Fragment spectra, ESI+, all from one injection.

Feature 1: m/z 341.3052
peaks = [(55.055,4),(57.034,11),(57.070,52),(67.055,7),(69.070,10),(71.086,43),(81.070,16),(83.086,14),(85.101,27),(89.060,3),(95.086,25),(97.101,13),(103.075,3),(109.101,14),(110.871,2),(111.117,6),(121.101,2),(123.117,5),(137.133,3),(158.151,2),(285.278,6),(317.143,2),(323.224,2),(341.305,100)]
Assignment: Ion formula C21H41O3+; adduct and structure open. Class: Glycerolipids. Estimated probability 1.00. RT 512 s.
Peak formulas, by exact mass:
- 341.305 = precursor
- 285.278 = C18H37O2+ loss of C3H4O
- 137.133 = C10H17+
- 123.117 = C9H15+
- 111.117 = C8H15+
- 109.101 = C8H13+
- 103.075 = C5H11O2+
- 97.101 = C7H13+
- 95.086 = C7H11+
- 85.101 = C6H13+
- 83.086 = C6H11+
- 81.070 = C6H9+
- 71.086 = C5H11+
- 69.070 = C5H9+
- 67.055 = C5H7+
- 57.070 = C4H9+
- 57.034 = C3H5O+
- 55.055 = C4H7+

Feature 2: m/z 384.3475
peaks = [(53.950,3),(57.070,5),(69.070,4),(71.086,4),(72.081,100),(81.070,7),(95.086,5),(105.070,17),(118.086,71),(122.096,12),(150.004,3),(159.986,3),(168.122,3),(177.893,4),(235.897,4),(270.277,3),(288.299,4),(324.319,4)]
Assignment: Ion formula C23H46NO3+; adduct and structure open. Estimated probability 1.00. RT 518 s.
Peak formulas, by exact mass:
- 122.096 = C8H12N+
- 118.086 = C5H12NO2+
- 105.070 = C8H9+
- 95.086 = C7H11+
- 81.070 = C6H9+
- 72.081 = C4H10N+
- 71.086 = C5H11+
- 69.070 = C5H9+
- 57.070 = C4H9+
Ranked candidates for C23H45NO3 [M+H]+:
- N-Stearoyl valine, CCCCCCCCCCCCCCCCCC(=O)NC(C(=O)O)C(C)C 0.07
- 2-(octadecanoylamino)pentanoic acid, CCCCCCCCCCCCCCCCCC(=O)NC(CCC)C(=O)O 0.07
- not listed 0.86

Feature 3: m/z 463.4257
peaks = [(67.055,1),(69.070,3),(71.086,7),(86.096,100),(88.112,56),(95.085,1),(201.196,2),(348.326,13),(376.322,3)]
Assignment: Ion formula C29H55N2O2+; adduct and structure open. Class: Carboxylic acids and derivatives. Estimated probability 0.97. RT 523 s.
Peak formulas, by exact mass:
- 348.326 = C23H42NO+
- 88.112 = C5H14N+
- 86.096 = C5H12N+
- 71.086 = C5H11+

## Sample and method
Source given for the study: environmental samples
Instrument: Q Exactive
Method: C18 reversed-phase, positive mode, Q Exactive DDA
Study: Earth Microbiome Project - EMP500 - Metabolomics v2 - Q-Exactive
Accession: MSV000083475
